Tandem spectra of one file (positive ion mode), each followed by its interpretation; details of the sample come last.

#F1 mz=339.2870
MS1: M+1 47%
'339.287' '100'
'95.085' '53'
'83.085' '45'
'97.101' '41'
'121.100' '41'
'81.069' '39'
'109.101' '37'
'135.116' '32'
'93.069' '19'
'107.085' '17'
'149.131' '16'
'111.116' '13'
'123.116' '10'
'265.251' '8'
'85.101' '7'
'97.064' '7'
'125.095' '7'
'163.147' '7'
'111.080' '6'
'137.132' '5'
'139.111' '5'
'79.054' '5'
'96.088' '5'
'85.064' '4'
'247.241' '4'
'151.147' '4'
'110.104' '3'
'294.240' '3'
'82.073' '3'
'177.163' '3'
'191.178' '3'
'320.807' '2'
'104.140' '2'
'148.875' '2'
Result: Ion formula C21H39O3+; adduct and structure open. Confidence 1.00. Elutes at 2.5 min. Energy setting: 27.
Assigned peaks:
339.287 precursor
265.251 C18H33O+ (loss of C3H6O2)
247.241 C18H31+ (loss of C3H8O3)
191.178 C14H23+
177.163 C13H21+
163.147 C12H19+
151.147 C11H19+
149.131 C11H17+
139.111 C9H15O+
137.132 C10H17+
135.116 C10H15+
125.095 C8H13O+
123.116 C9H15+
121.100 C9H13+
111.116 C8H15+
111.080 C7H11O+
109.101 C8H13+
107.085 C8H11+
97.101 C7H13+
97.064 C6H9O+
95.085 C7H11+
93.069 C7H9+
85.101 C6H13+
85.064 C5H9O+
83.085 C6H11+
81.069 C6H9+
79.054 C6H7+

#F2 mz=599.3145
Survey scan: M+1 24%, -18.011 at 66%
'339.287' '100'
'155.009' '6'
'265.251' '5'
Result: C27H52O12P+; most likely C27H51O12P as [M+H]+. No structure assigned. Confidence 0.96. Elutes at 2.5 min. Energy setting: 27.
Assigned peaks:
339.287 C21H39O3+
265.251 C18H33O+
155.009 C3H8O5P+

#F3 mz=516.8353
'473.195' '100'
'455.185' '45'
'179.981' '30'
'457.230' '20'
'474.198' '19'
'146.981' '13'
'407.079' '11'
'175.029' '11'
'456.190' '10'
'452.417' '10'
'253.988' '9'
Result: Unknown. Elutes at 2.5 min. Energy setting: 27.

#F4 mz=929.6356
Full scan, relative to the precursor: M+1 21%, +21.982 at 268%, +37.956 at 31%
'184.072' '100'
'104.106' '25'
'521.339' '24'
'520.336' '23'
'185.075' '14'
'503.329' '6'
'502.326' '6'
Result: Not annotated. Elutes at 2.5 min. Energy setting: 27.

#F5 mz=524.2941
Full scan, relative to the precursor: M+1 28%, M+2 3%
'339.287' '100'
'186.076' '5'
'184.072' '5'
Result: Ion formula C24H47NO9P+; adduct and structure open. Class: Glycerophospholipids. Confidence 1.00. Elutes at 2.5 min. Energy setting: 27.
Assigned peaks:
339.287 C21H39O3+
186.076 C8H12NO4+
184.072 C5H15NO4P+

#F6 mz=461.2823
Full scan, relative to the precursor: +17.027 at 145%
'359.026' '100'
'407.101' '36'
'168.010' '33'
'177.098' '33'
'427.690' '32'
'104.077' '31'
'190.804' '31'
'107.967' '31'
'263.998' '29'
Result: No confident match or formula. Elutes at 2.6 min. Energy setting: 27.

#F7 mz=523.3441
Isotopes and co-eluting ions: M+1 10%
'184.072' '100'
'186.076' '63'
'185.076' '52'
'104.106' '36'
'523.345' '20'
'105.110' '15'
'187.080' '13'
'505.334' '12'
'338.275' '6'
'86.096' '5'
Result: Unassigned. Elutes at 2.6 min. Energy setting: 27.

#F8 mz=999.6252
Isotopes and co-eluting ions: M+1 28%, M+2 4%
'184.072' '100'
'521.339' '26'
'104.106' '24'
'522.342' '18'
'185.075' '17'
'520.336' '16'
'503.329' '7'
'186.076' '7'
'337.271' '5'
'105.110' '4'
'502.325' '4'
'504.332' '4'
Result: Not annotated. Elutes at 2.6 min. Energy setting: 27.

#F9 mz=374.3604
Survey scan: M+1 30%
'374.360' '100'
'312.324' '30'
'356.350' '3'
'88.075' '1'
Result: C22H48NO3+; most likely C22H47NO3 as [M+H]+. No structure assigned. Confidence 0.96. Elutes at 2.6 min. Energy setting: 27.
Ranked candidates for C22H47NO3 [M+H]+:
0.41 2-[hexadecyl-[2-(2-hydroxyethoxy)ethyl]amino]ethanol, CCCCCCCCCCCCCCCCN(CCO)CCOCCO
0.59 none of these
Assigned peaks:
374.360 precursor
356.350 C22H46NO2+ (loss of H2O)
312.324 C20H42NO+ (loss of C2H6O2)
88.075 C4H10NO+

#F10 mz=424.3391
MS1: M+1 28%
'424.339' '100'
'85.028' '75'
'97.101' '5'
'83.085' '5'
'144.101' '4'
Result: Ion formula C25H46NO4+; adduct and structure open. Confidence 1.00. Elutes at 2.6 min. Energy setting: 27.
Assigned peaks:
424.339 precursor
144.101 C7H14NO2+
97.101 C7H13+
85.028 C4H5O2+
83.085 C6H11+

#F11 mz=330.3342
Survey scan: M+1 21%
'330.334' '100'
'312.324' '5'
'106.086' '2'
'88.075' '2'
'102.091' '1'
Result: Ion formula C20H44NO2+; adduct and structure open. Class: Fatty Acyls. Confidence 1.00. Elutes at 2.6 min. Energy setting: 27.
Assigned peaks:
330.334 precursor
312.324 C20H42NO+ (loss of H2O)

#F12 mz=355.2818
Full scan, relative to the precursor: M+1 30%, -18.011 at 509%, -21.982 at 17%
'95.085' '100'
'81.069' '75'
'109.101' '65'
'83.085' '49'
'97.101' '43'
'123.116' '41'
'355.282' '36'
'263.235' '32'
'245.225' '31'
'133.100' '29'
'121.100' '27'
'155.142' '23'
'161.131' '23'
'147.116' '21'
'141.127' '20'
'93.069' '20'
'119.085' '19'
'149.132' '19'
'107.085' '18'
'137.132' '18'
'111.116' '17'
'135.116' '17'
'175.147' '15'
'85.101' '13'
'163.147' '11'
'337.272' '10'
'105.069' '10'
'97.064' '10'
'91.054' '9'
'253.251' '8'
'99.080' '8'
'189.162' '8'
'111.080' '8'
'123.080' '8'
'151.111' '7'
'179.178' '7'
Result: Ion formula C21H39O4+; adduct and structure open. Confidence 1.00. Elutes at 2.6 min. Energy setting: 27.
Assigned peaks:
355.282 precursor
337.272 C21H37O3+ (loss of H2O)
263.235 C18H31O+ (loss of C3H8O3)
253.251 C17H33O+
245.225 C18H29+
189.162 C14H21+
179.178 C13H23+
175.147 C13H19+
163.147 C12H19+
161.131 C12H17+
155.142 C10H19O+
151.111 C10H15O+
149.132 C11H17+
147.116 C11H15+
141.127 C9H17O+
137.132 C10H17+
135.116 C10H15+
133.100 C10H13+
123.116 C9H15+
123.080 C8H11O+
121.100 C9H13+
119.085 C9H11+
111.116 C8H15+
111.080 C7H11O+
109.101 C8H13+
107.085 C8H11+
105.069 C8H9+
99.080 C6H11O+
97.101 C7H13+
97.064 C6H9O+
95.085 C7H11+
93.069 C7H9+
91.054 C7H7+
85.101 C6H13+
83.085 C6H11+
81.069 C6H9+

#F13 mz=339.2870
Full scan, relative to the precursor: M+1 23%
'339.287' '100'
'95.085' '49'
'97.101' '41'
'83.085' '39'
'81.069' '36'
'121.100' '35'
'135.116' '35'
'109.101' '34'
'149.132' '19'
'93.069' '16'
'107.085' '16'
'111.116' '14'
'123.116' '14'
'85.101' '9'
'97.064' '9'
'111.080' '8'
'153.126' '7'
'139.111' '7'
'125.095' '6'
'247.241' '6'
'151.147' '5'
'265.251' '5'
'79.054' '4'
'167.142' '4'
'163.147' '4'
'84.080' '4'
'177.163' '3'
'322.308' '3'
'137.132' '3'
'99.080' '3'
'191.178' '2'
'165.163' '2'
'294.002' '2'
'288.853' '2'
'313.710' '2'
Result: Ion formula C21H39O3+; adduct and structure open. Possibly formed in the source. Confidence 1.00. Elutes at 2.6 min. Energy setting: 27.
Assigned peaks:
339.287 precursor
265.251 C18H33O+ (loss of C3H6O2)
247.241 C18H31+ (loss of C3H8O3)
191.178 C14H23+
177.163 C13H21+
167.142 C11H19O+
165.163 C12H21+
163.147 C12H19+
153.126 C10H17O+
151.147 C11H19+
149.132 C11H17+
139.111 C9H15O+
137.132 C10H17+
135.116 C10H15+
125.095 C8H13O+
123.116 C9H15+
121.100 C9H13+
111.116 C8H15+
111.080 C7H11O+
109.101 C8H13+
107.085 C8H11+
99.080 C6H11O+
97.101 C7H13+
97.064 C6H9O+
95.085 C7H11+
93.069 C7H9+
85.101 C6H13+
83.085 C6H11+
81.069 C6H9+
79.054 C6H7+

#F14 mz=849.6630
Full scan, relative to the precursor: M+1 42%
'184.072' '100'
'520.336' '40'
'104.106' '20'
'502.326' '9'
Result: Not annotated. Elutes at 2.6 min. Energy setting: 27.

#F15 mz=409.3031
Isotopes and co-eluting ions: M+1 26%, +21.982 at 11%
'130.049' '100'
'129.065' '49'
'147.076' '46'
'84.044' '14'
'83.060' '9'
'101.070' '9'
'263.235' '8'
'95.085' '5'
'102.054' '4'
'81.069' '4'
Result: C23H41N2O4+; most likely C23H40N2O4 as [M+H]+. No structure assigned. Class: Carboxylic acids and derivatives. Confidence 0.92. Elutes at 2.6 min. Energy setting: 27.
Assigned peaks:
263.235 C18H31O+
147.076 C5H11N2O3+
130.049 C5H8NO3+
129.065 C5H9N2O2+
102.054 C4H8NO2+
101.070 C4H9N2O+
95.085 C7H11+
84.044 C4H6NO+
83.060 C4H7N2+
81.069 C6H9+

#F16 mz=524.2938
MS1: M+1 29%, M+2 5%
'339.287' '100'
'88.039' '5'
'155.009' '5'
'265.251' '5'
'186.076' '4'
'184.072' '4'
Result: Ion formula C24H47NO9P+; adduct and structure open. Class: Glycerophospholipids. Confidence 1.00. Elutes at 2.7 min. Energy setting: 27.
Assigned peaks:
339.287 C21H39O3+
265.251 C18H33O+
186.076 C8H12NO4+
184.072 C5H15NO4P+
155.009 C3H8O5P+
88.039 C3H6NO2+

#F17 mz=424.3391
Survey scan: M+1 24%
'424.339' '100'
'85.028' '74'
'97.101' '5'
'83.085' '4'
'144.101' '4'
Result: Ion formula C25H46NO4+; adduct and structure open. Confidence 1.00. Elutes at 2.7 min. Energy setting: 27.
Assigned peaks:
424.339 precursor
144.101 C7H14NO2+
97.101 C7H13+
85.028 C4H5O2+
83.085 C6H11+

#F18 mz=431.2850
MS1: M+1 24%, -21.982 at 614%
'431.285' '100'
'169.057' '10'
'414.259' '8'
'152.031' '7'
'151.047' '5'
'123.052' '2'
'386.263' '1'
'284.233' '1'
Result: C23H40N2NaO4+; most likely C23H40N2O4 as [M+Na]+. No structure assigned. Confidence 0.99. Elutes at 2.7 min. Energy setting: 27.
Assigned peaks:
431.285 precursor
414.259 C23H37NNaO4+ (loss of NH3)
386.263 C22H37NNaO3+ (loss of CH3NO)
169.057 C5H10N2NaO3+
152.031 C5H7NNaO3+
151.047 C5H8N2NaO2+
123.052 C4H8N2NaO+

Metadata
Organism: Helicoverpa armigera
Instrument: Thermo Fusion Tribrid Orbitrap
Treatment: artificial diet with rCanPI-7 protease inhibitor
Method: positive mode
Time: late response (48 h)
Medium: artificial diet
Material: whole larvae
This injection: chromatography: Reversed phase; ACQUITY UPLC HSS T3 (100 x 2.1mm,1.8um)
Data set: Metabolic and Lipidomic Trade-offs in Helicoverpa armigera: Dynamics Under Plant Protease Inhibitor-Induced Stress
